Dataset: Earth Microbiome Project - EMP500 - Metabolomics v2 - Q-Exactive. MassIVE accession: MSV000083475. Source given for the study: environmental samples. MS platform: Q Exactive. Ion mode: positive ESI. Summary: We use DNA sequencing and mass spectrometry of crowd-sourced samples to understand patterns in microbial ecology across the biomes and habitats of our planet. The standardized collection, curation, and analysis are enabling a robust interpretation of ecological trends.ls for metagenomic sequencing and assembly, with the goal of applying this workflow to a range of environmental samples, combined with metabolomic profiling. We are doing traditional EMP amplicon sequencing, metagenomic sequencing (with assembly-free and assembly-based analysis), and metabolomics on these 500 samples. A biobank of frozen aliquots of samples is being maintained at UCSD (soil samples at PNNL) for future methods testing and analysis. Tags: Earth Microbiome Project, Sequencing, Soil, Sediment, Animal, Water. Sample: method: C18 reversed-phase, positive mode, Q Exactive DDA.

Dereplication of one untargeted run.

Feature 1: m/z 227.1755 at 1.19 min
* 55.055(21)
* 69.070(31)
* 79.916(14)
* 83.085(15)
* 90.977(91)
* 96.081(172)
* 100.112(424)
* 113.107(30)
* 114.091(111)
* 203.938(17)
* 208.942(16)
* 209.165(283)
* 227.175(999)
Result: Main product ions: 209.165 C12H21N2O+, 114.091 C6H12NO+, 113.107 C6H13N2+, 100.112 C6H14N+, 96.081 C6H10N+, 69.070 C5H9+. Composition C12H23N2O2+; not identified further.

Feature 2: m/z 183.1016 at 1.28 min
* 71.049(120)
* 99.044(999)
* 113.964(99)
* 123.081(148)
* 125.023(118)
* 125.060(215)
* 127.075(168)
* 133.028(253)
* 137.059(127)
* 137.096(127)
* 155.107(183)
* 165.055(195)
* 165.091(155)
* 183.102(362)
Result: Fragments: 165.091 C10H13O2+, 155.107 C9H15O2+, 127.075 C7H11O2+, 125.060 C7H9O2+, 123.081 C8H11O+, 99.044 C5H7O2+. Likely formula C10H14O3 ([M+H]+, ion C10H15O3+).

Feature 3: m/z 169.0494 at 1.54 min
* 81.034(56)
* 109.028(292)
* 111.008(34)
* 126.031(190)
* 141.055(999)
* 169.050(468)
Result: Main product ions: 141.055 C7H9O3+, 109.028 C6H5O2+, 81.034 C5H5O+. Likely formula C8H8O4 ([M+H]+, ion C8H9O4+).
Chance of each structure for C8H8O4 [M+H]+: 2,6-Dimethoxyquinone, COC1=CC(=O)C=C(OC)C1=O (0.30); 2,5-Dimethoxy-1,4-benzoquinone, COC1=CC(=O)C(OC)=CC1=O (0.17); 4,5-dimethoxycyclohexa-3,5-diene-1,2-dione, COC1=CC(=O)C(=O)C=C1OC (0.09); 3,5-dimethoxycyclohexa-3,5-diene-1,2-dione, COC1=CC(=O)C(=O)C(OC)=C1 (0.05); not listed (0.39)

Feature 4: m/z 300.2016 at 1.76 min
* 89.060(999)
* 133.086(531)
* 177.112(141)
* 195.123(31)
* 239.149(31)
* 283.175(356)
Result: Peaks explained: 283.175 C12H27O7+, 133.086 C6H13O3+, 89.060 C4H9O2+. Best structure, with high confidence: Hexaethylene glycol, OCCOCCOCCOCCOCCOCCO (C12H26O7, [M+NH4]+). Likely class: Organooxygen compounds.
Chance of each structure for C12H26O7 [M+NH4]+: Hexaethylene glycol, OCCOCCOCCOCCOCCOCCO (0.95); not listed (0.05)

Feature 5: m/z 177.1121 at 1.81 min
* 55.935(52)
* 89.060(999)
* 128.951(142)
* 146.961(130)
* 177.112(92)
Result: Composition C8H17O4+; not identified further.

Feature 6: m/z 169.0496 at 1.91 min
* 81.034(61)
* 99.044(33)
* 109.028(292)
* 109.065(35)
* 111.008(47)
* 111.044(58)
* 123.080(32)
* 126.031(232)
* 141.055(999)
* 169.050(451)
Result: Fragments: 141.055 C7H9O3+, 109.028 C6H5O2+, 81.034 C5H5O+. Likely formula C8H8O4 ([M+H]+, ion C8H9O4+).
Chance of each structure for C8H8O4 [M+H]+: 2,6-Dimethoxyquinone, COC1=CC(=O)C=C(OC)C1=O (0.30); 2,5-Dimethoxy-1,4-benzoquinone, COC1=CC(=O)C(OC)=CC1=O (0.17); 4,5-dimethoxycyclohexa-3,5-diene-1,2-dione, COC1=CC(=O)C(=O)C=C1OC (0.09); 3,5-dimethoxycyclohexa-3,5-diene-1,2-dione, COC1=CC(=O)C(=O)C(OC)=C1 (0.05); not listed (0.39)

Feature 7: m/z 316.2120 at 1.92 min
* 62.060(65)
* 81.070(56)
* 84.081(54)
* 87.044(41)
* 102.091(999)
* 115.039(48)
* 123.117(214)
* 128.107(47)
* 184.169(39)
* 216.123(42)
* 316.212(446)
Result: Assigned ions: 123.117 C9H15+, 102.091 C5H12NO+. Likely formula C16H29NO5 ([M+H]+, ion C16H30NO5+). Likely class: Fatty Acyls.
Chance of each structure for C16H29NO5 [M+H]+: COC(=O)CCC(=O)OCCN1C(C)(C)CC(O)CC1(C)C (0.11); CC1(C)CC(OC(=O)CCCC(=O)O)CC(C)(C)N1CCO (in silico) (0.03); COC(=O)CCC(=O)OC1CC(C)(C)N(CCO)C(C)(C)C1 (in silico) (0.03); not listed (0.83)

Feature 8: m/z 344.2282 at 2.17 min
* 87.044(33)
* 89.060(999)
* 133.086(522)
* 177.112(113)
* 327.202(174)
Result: Main product ions: 327.202 C14H31O8+, 133.086 C6H13O3+, 89.060 C4H9O2+. Best structure, with high confidence: heptaethylene glycol, OCCOCCOCCOCCOCCOCCOCCO (C14H30O8, [M+NH4]+). Likely class: Organooxygen compounds.
Chance of each structure for C14H30O8 [M+NH4]+: heptaethylene glycol, OCCOCCOCCOCCOCCOCCOCCO (0.96); not listed (0.04)

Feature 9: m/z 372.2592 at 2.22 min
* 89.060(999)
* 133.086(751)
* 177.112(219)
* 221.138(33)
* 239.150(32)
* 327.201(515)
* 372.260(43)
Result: Fragments: 327.201 C14H31O8+, 177.112 C8H17O4+, 133.086 C6H13O3+, 89.060 C4H9O2+. Likely formula C16H34O8 ([M+NH4]+, ion C16H38NO8+). Likely class: Organooxygen compounds.
Chance of each structure for C16H34O8 [M+NH4]+: CCOCCOCCOCCOCCOCCOCCOCCO (0.20); not listed (0.80)

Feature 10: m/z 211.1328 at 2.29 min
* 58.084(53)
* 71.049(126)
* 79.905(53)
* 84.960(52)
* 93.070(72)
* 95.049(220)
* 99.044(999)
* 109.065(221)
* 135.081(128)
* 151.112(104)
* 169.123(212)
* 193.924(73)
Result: Main product ions: 109.065 C7H9O+, 99.044 C5H7O2+, 95.049 C6H7O+. Composition C12H19O3+; not identified further.

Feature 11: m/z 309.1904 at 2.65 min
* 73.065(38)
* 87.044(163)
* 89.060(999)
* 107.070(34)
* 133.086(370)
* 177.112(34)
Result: Peaks explained: 133.086 C6H13O3+, 89.060 C4H9O2+, 87.044 C4H7O2+. Likely formula C14H28O7 ([M+H]+, ion C14H29O7+).
Chance of each structure: 21-Crown-7, C1COCCOCCOCCOCCOCCOCCO1 as [M+H]+ (0.41); heptaethylene glycol, OCCOCCOCCOCCOCCOCCOCCO as [M+H-H2O]+ (0.40); not listed (0.19)

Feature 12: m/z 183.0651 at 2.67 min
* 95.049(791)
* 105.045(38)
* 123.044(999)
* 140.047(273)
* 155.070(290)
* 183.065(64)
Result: Neutral losses: CO (carbon monoxide) to 155.070. Level 2: Syringaldehyde | C9H10O4 | [M+H]+ | COc1cc(C=O)cc(OC)c1O. (Benzenoids > Phenols)

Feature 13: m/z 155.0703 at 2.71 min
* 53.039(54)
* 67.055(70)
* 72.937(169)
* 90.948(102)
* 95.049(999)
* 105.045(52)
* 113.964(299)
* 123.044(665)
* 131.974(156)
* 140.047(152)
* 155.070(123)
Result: Fragments: 123.044 C7H7O2+, 95.049 C6H7O+, 67.055 C5H7+, 53.039 C4H5+. Composition C8H11O3+; not identified further. Likely class: Phenols. May be an in-source fragment.

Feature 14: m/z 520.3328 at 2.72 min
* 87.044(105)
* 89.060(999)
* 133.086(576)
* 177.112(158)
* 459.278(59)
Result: Neutral formula C22H46O12 ([M+NH4]+); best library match undecaethylene glycol, SMILES OCCOCCOCCOCCOCCOCCOCCOCCOCCOCCOCCO. Class: Organic oxygen compounds / Organooxygen compounds.

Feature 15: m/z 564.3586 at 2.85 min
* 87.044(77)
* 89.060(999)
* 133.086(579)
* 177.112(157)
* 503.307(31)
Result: Peaks explained: 503.307 C22H47O12+, 177.112 C8H17O4+, 133.086 C6H13O3+, 89.060 C4H9O2+, 87.044 C4H7O2+. Tentative: dodecaethylene glycol (C24H50O13, [M+NH4]+), OCCOCCOCCOCCOCCOCCOCCOCCOCCOCCOCCOCCO, or a close isomer. Compound class: Organic oxygen compounds > Organooxygen compounds.

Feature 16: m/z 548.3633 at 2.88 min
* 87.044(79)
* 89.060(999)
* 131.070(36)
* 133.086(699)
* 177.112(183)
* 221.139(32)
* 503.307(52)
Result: Fragments: 177.112 C8H17O4+, 133.086 C6H13O3+, 89.060 C4H9O2+, 87.044 C4H7O2+. Likely formula C24H50O12 ([M+NH4]+, ion C24H54NO12+). Likely class: Organooxygen compounds.
Chance of each structure for C24H50O12 [M+NH4]+: CCOCCOCCOCCOCCOCCOCCOCCOCCOCCOCCOCCO (in silico) (0.13); not listed (0.87)

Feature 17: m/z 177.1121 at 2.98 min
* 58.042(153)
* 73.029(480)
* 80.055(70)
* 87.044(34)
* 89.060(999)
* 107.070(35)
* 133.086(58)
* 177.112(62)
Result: Fragments: 89.060 C4H9O2+, 73.029 C3H5O2+. Composition C8H17O4+; not identified further.

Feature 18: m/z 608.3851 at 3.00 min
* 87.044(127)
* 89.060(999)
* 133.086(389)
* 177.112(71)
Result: Main product ions: 133.086 C6H13O3+, 89.060 C4H9O2+. C26H54O14, [M+NH4]+: HO-PEG13-OH or an isomer (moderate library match). O(CCOCCOCCOCCOCCOCCO)CCOCCOCCOCCOCCOCCOCCO

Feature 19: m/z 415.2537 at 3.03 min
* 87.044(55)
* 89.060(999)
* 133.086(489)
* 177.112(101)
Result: Fragments: 177.112 C8H17O4+, 133.086 C6H13O3+, 89.060 C4H9O2+, 87.044 C4H7O2+. Best structure, with high confidence: Nonaethylene glycol, OCCOCCOCCOCCOCCOCCOCCOCCOCCO (C18H38O10, [M+H]+). Likely class: Organooxygen compounds.
Chance of each structure for C18H38O10 [M+H]+: Nonaethylene glycol, OCCOCCOCCOCCOCCOCCOCCOCCOCCO (0.92); not listed (0.08)

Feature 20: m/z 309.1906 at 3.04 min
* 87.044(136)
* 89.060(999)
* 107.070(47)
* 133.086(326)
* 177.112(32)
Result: Peaks explained: 133.086 C6H13O3+, 107.070 C4H11O3+, 89.060 C4H9O2+, 87.044 C4H7O2+. Likely formula C14H28O7 ([M+H]+, ion C14H29O7+).
Chance of each structure: 21-Crown-7, C1COCCOCCOCCOCCOCCOCCO1 as [M+H]+ (0.41); heptaethylene glycol, OCCOCCOCCOCCOCCOCCOCCO as [M+H-H2O]+ (0.40); not listed (0.19)
